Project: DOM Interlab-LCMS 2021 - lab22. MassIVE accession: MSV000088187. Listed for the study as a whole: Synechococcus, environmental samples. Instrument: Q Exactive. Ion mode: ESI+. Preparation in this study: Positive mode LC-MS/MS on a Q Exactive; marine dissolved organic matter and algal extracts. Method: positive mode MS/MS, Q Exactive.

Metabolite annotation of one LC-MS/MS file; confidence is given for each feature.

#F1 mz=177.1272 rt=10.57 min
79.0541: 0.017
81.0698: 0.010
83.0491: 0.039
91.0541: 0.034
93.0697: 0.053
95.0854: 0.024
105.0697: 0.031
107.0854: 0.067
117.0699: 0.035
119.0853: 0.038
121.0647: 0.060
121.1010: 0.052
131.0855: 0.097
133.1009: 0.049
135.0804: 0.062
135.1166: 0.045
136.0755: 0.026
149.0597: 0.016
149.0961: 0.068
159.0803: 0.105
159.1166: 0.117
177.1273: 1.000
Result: The ion is C12H17O+.

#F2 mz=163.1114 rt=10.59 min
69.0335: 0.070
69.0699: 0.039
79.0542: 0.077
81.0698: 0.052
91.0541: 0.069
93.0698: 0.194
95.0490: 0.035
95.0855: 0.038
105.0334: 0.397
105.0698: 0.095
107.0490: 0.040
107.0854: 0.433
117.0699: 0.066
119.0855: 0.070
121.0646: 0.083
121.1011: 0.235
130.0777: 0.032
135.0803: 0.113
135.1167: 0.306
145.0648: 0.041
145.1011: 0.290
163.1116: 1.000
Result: The ion is C11H15O+.

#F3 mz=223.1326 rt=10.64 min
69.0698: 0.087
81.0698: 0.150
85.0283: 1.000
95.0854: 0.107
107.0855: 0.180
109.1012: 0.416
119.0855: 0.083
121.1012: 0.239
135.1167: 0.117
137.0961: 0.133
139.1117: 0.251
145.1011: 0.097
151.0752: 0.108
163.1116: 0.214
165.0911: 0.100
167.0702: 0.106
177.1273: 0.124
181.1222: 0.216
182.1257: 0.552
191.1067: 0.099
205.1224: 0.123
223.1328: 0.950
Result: The ion is C13H19O3+.

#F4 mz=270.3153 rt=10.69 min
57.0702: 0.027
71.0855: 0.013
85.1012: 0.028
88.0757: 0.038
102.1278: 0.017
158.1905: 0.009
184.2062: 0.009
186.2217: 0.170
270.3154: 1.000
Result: The ion is C18H40N+.

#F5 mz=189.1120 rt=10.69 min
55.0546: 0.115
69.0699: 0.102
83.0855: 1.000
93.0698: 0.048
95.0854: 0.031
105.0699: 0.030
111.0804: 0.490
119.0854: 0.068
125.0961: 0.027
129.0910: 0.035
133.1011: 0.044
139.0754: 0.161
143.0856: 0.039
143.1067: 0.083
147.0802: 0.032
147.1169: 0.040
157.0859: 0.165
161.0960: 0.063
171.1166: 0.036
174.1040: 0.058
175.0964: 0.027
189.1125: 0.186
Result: The ion is C9H17O4+.

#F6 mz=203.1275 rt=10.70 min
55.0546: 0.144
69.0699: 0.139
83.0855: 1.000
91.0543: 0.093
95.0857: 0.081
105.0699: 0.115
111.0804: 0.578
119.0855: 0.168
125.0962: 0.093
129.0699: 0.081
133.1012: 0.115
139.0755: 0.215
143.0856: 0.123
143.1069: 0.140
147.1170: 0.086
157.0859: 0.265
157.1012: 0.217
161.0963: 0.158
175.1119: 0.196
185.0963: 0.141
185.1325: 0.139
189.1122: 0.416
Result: Ion C10H19O4+, likely [M+H]+ of C10H18O4; structure open. Likely class: Fatty Acyls.
Structure candidates for C10H18O4 [M+H]+, most likely first: 0.18 8-ethoxy-8-oxooctanoic acid, CCOC(=O)CCCCCCC(=O)O | 0.13 Dimethyl suberate, COC(=O)CCCCCCC(=O)OC | 0.09 Sebacic acid, O=C(O)CCCCCCCCC(=O)O | 0.08 COC(=O)CCCCCCCC(=O)O | 0.52 something else

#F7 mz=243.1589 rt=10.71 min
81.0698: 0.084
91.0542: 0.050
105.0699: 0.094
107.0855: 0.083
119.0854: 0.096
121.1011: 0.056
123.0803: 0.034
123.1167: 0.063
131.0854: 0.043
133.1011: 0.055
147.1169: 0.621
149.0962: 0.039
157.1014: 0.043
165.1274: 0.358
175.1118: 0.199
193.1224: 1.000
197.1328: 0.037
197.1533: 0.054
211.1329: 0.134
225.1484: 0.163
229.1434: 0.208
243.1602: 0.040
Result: The ion is C13H23O4+.

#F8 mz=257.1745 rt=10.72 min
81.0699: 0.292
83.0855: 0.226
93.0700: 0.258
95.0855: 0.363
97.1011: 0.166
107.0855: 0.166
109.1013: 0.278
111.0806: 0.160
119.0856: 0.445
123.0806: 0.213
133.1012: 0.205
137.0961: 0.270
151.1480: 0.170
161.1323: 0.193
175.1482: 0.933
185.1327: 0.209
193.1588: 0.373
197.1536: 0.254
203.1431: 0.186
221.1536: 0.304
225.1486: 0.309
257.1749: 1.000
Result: The ion is C14H25O4+. Likely class: Fatty Acyls.

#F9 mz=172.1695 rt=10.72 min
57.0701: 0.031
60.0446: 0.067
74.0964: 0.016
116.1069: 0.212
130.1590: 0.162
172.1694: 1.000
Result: The ion is C10H22NO+.

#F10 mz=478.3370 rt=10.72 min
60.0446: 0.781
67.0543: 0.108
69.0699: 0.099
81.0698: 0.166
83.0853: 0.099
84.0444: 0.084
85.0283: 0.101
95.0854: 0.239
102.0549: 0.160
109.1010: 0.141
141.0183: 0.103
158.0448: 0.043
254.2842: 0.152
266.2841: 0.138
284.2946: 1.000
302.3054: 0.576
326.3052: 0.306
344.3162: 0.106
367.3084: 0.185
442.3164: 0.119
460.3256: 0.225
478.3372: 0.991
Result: The ion is C24H48NO8+.

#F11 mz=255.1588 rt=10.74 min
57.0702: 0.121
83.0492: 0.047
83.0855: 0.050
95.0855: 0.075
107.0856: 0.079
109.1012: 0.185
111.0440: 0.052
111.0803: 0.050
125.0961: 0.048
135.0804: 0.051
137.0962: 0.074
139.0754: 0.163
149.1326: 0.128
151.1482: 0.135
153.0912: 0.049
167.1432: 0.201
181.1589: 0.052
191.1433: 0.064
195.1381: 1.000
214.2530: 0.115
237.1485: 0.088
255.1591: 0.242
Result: The ion is C14H23O4+.

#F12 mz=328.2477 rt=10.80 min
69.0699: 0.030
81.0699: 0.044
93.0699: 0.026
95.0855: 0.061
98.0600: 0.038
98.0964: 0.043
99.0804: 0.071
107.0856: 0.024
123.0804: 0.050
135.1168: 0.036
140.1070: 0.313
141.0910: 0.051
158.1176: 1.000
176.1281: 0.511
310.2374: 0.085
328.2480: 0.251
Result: Level 3: C18H33NO4 | [M+H]+ | CC(C)CC1NC(=O)CCCCCCCC(C)OC(=O)CC1O or isomer

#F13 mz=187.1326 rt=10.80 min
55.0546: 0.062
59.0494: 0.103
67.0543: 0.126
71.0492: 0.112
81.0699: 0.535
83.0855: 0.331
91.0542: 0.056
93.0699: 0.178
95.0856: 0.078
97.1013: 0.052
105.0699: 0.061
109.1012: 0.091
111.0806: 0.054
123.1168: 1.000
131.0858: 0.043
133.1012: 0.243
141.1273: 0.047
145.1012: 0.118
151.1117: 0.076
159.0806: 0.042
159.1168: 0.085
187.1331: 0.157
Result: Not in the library, but it fragments like 3-hydroxy-8-undecenoic acid (CCC=CCCCCC(O)CC(=O)O) offset by -14.0157 = -CH2. Likely C10H18O3, observed as [M+H]+. The scaffold is a hypothesis.

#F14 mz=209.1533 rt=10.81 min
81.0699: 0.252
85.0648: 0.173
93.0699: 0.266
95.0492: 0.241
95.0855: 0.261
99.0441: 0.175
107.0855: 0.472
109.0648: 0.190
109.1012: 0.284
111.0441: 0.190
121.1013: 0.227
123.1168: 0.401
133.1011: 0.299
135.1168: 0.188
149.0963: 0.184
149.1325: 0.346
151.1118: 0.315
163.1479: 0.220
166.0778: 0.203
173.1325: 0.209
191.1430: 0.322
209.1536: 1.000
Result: The ion is C13H21O2+.

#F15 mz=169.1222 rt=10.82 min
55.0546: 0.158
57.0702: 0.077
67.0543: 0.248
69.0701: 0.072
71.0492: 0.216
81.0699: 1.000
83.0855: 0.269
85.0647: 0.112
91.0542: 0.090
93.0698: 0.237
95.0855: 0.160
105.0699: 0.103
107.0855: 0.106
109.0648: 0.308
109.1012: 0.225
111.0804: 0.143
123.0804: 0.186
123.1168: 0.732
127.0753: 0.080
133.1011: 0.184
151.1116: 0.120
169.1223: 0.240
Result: The ion is C10H17O2+.

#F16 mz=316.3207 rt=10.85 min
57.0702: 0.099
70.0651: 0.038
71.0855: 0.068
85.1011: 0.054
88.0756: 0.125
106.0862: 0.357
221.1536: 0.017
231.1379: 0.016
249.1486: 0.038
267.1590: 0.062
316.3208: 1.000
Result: The ion is C19H42NO2+.

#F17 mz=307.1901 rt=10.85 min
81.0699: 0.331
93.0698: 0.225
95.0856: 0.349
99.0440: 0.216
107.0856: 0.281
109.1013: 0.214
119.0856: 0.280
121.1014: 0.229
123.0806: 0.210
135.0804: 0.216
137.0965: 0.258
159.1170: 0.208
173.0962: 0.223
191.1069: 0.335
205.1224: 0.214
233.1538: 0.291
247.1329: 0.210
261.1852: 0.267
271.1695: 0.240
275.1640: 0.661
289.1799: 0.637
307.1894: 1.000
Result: The ion is C18H27O4+.

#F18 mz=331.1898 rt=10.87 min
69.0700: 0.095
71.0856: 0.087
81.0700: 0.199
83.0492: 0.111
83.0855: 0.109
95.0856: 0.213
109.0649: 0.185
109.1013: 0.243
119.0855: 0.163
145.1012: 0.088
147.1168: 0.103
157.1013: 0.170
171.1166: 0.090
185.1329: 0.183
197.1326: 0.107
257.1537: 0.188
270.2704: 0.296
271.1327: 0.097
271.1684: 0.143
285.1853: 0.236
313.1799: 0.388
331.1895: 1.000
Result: The ion is C20H27O4+.

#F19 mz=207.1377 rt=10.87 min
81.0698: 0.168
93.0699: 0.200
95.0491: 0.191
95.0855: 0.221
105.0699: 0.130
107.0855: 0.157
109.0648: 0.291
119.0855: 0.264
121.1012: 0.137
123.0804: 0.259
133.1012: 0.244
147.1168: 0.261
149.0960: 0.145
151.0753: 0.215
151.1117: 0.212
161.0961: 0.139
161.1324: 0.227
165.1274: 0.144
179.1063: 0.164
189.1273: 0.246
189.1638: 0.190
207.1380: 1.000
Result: The ion is C13H19O2+.

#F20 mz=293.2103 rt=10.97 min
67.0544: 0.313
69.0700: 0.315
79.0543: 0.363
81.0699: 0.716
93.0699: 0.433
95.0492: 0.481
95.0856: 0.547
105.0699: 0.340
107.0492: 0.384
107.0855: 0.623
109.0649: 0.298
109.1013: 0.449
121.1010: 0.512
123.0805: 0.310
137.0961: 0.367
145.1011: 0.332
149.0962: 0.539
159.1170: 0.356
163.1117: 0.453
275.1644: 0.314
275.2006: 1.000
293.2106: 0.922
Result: The ion is C18H29O3+. Likely class: Fatty Acyls.

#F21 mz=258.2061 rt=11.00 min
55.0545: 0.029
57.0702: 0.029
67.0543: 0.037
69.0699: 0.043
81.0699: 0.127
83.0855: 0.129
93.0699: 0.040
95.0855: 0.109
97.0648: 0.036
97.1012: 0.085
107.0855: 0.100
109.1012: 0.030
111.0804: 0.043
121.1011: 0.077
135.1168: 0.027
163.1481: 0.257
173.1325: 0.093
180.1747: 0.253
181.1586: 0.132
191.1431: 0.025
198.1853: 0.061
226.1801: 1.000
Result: The ion is C14H28NO3+. Likely class: Fatty Acyls.

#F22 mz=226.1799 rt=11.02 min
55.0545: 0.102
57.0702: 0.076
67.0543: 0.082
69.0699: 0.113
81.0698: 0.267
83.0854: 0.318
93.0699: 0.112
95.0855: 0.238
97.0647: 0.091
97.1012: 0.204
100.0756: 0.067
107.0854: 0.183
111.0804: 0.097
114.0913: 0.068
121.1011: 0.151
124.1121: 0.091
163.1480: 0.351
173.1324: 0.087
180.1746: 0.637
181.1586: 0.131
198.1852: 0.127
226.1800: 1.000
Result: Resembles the [M+H-H2O]+ spectrum of FA 13:1;O2 (m/z 227.1642); the precursor differs by +HN -O. That gives C13H24NO2+. Suggests O replaced by NH (such as acid to amide). The formula is firmer than the structure. Co-elutes with F21, which gives this ion as a fragment: possibly formed in the source.

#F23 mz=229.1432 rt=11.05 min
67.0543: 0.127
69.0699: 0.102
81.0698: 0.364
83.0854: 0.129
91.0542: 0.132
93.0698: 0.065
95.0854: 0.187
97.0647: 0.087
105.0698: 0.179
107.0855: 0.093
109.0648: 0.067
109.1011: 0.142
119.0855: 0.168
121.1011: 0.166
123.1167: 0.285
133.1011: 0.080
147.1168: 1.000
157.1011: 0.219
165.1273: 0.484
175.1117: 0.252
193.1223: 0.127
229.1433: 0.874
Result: Lipid FA 12:2;O2 (C12H20O4, [M+H]+), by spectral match. Belongs to fatty acid.

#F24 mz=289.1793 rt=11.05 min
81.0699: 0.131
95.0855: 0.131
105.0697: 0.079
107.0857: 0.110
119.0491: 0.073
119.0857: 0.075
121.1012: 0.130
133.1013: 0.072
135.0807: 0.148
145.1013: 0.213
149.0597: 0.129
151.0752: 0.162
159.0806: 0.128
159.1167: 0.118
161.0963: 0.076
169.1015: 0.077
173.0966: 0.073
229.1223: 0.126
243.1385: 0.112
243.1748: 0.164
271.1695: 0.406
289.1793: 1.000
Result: The ion is C18H25O3+.

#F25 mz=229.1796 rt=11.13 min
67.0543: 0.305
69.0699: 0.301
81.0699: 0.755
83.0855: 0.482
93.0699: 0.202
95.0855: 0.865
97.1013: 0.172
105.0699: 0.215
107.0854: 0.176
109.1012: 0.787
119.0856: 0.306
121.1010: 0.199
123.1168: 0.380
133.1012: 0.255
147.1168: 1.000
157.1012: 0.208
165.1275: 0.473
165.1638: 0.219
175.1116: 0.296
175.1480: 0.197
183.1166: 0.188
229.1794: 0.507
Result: Ion C13H25O3+, likely [M+H]+ of C13H24O3; structure open.
